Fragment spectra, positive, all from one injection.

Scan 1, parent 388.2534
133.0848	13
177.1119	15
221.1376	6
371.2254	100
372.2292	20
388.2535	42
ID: Ion formula C16H38NO9+; adduct and structure open. Another ion of the same compound would help confirm this. Elutes at 147 s.
Peak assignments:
133.0848 = C6H13O3+
177.1119 = C8H17O4+
371.2254 = C16H35O9+ (loss of NH3)
388.2535 = C16H38NO9+ precursor

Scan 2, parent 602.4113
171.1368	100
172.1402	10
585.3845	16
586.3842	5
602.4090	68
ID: Likely formula C28H56O12 ([M+NH4]+, ion C28H60NO12+). Elutes at 301 s.
Peak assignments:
171.1368 = C10H19O2+
585.3845 = C28H57O12+ (loss of NH3)
602.4090 = C28H60NO12+ precursor
Possible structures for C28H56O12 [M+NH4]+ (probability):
0.30 CCCCC(CC)C(=O)OCCOCCOCCOCCOCCOCCOCCOCCOCCOCCO
0.28 CCCCCCCC(=O)OCCOCCOCCOCCOCCOCCOCCOCCOCCOCCO
0.42 none of these

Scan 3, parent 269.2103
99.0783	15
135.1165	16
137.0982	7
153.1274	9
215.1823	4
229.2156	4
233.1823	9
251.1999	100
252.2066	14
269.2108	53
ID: Ion formula C16H29O3+; adduct and structure open. Elutes at 343 s.
Peak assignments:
135.1165 = C10H15+
153.1274 = C10H17O+
251.1999 = C16H27O2+ (loss of H2O)
269.2108 = C16H29O3+ precursor

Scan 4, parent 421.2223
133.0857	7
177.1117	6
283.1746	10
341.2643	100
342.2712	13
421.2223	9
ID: Likely formula C18H38O7S ([M+Na]+, ion C18H38NaO7S+). Class: Organic sulfuric acids and derivatives. Elutes at 357 s.
Peak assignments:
133.0857 = C6H13O3+
177.1117 = C8H17O4+
283.1746 = C12H27O7+
341.2643 = C18H38NaO4+ (loss of SO3)
421.2223 = C18H38NaO7S+ precursor
Possible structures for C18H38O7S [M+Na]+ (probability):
0.46 2-[2-(2-dodecoxyethoxy)ethoxy]ethyl hydrogen sulfate, CCCCCCCCCCCCOCCOCCOCCOS(=O)(=O)O
0.54 none of these

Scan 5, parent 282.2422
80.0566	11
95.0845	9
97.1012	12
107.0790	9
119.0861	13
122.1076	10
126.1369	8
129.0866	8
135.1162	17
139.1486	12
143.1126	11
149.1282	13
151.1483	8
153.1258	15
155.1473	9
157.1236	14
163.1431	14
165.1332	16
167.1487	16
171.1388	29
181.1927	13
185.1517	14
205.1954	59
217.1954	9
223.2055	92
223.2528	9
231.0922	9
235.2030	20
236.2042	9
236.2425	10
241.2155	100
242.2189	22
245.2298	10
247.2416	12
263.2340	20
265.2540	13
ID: Ion formula C17H32NO2+; adduct and structure open. Elutes at 412 s.
Peak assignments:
95.0845 = C7H11+
97.1012 = C7H13+
119.0861 = C9H11+
135.1162 = C10H15+
139.1486 = C10H19+
151.1483 = C11H19+
153.1258 = C10H17O+
171.1388 = C10H19O2+
205.1954 = C15H25+ (loss of C2H7NO2)
217.1954 = C16H25+ (loss of CH7NO2)
223.2055 = C15H27O+ (loss of C2H5NO)
241.2155 = C15H29O2+ (loss of C2H3N)
Possible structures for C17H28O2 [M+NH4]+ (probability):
0.10 Cedryl acetate, CC(=O)OC1(C)CCC23CC1C(C)(C)C2CCC3C
0.06 3,7,11-Trimethyl-2,6,10-dodecatrienyl acetate, CC(=O)OCC=C(C)CCC=C(C)CCC=C(C)C
0.05 Guaiol acetate, CC(=O)OC(C)(C)C1CCC(C)C2=C(C1)C(C)CC2
0.79 none of these

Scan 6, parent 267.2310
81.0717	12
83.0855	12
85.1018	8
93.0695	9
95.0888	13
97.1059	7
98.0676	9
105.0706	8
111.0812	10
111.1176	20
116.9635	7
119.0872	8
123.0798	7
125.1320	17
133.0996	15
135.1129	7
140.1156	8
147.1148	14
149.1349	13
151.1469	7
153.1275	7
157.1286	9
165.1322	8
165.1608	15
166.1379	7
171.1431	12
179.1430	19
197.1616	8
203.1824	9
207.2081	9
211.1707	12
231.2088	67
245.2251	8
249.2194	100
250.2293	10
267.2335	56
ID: Ion formula C17H31O2+; adduct and structure open. Elutes at 426 s.
Peak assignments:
83.0855 = C6H11+
85.1018 = C6H13+
93.0695 = C7H9+
105.0706 = C8H9+
111.0812 = C7H11O+
111.1176 = C8H15+
123.0798 = C8H11O+
125.1320 = C9H17+
133.0996 = C10H13+
151.1469 = C11H19+
153.1275 = C10H17O+
179.1430 = C12H19O+ (loss of C5H12O)
231.2088 = C17H27+ (loss of 2 H2O)
249.2194 = C17H29O+ (loss of H2O)
267.2335 = C17H31O2+ precursor
Possible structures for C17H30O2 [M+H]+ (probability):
0.19 5-[(Z)-tridec-5-enyl]oxolan-2-one, CCCCCCCC=CCCCCC1CCC(=O)O1
0.08 5-[(E)-tridec-4-enyl]oxolan-2-one, CCCCCCCCC=CCCCC1CCC(=O)O1
0.05 5-[4-(2,4-diethylcyclopentyl)butyl]oxolan-2-one, CCC1CC(CC)C(CCCCC2CCC(=O)O2)C1
0.68 none of these

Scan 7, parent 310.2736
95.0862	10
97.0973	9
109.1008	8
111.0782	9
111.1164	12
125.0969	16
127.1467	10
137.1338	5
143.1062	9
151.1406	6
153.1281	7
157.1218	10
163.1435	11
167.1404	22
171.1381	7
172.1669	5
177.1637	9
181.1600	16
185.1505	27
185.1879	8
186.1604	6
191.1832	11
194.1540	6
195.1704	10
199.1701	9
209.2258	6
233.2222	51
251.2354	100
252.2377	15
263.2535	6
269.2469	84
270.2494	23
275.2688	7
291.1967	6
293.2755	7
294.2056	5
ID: Ion formula C19H36NO2+; adduct and structure open. Elutes at 451 s.
Peak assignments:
95.0862 = C7H11+
109.1008 = C8H13+
111.1164 = C8H15+
125.0969 = C8H13O+
127.1467 = C9H19+
143.1062 = C8H15O2+
153.1281 = C10H17O+
157.1218 = C9H17O2+
171.1381 = C10H19O2+
177.1637 = C13H21+
194.1540 = C12H20NO+
199.1701 = C12H23O2+
209.2258 = C15H29+
251.2354 = C17H31O+ (loss of C2H5NO)
269.2469 = C17H33O2+ (loss of C2H3N)

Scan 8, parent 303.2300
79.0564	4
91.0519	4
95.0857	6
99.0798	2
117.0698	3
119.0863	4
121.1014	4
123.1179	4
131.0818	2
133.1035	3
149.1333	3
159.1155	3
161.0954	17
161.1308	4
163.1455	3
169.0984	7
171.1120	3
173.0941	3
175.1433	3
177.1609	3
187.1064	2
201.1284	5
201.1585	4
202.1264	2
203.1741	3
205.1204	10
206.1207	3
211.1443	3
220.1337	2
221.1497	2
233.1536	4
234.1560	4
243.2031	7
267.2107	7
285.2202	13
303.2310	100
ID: Ion formula C20H31O2+; adduct and structure open. Elutes at 463 s.
Peak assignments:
95.0857 = C7H11+
99.0798 = C6H11O+
117.0698 = C9H9+
119.0863 = C9H11+
121.1014 = C9H13+
123.1179 = C9H15+
149.1333 = C11H17+
159.1155 = C12H15+
161.0954 = C11H13O+
201.1284 = C14H17O+
205.1204 = C13H17O2+ (loss of C7H14)
233.1536 = C15H21O2+ (loss of C5H10)
267.2107 = C20H27+ (loss of 2 H2O)
285.2202 = C20H29O+ (loss of H2O)
303.2310 = C20H31O2+ precursor

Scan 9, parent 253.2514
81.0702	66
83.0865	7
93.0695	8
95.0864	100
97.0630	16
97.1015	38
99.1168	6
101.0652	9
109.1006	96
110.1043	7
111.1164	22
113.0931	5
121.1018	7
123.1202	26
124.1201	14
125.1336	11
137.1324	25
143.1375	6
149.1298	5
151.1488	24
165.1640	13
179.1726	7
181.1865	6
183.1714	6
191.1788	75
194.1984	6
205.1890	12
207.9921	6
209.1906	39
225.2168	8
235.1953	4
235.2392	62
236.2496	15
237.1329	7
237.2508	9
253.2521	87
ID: Ion formula C17H33O+; adduct and structure open. Elutes at 472 s.
Peak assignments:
81.0702 = C6H9+
83.0865 = C6H11+
93.0695 = C7H9+
95.0864 = C7H11+
97.1015 = C7H13+
99.1168 = C7H15+
109.1006 = C8H13+
111.1164 = C8H15+
121.1018 = C9H13+
125.1336 = C9H17+
137.1324 = C10H17+
151.1488 = C11H19+
165.1640 = C12H21+ (loss of C5H12O)
191.1788 = C14H23+ (loss of C3H10O)
209.1906 = C14H25O+ (loss of C3H8)
253.2521 = C17H33O+ precursor
Possible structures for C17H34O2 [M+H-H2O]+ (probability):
0.17 5-hydroxyheptadecan-2-one, CCCCCCCCCCCCC(O)CCC(C)=O
0.05 2-hydroxyheptadecan-4-one, CCCCCCCCCCCCCC(=O)CC(C)O
0.78 none of these

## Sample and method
Organism or sample type: Homo sapiens
MS platform: maXis
Preparation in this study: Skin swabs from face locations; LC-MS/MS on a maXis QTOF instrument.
Treatment: Colgate facial cleanser
Time: day 14, 84 hours after use
Material: facial skin swab
Title: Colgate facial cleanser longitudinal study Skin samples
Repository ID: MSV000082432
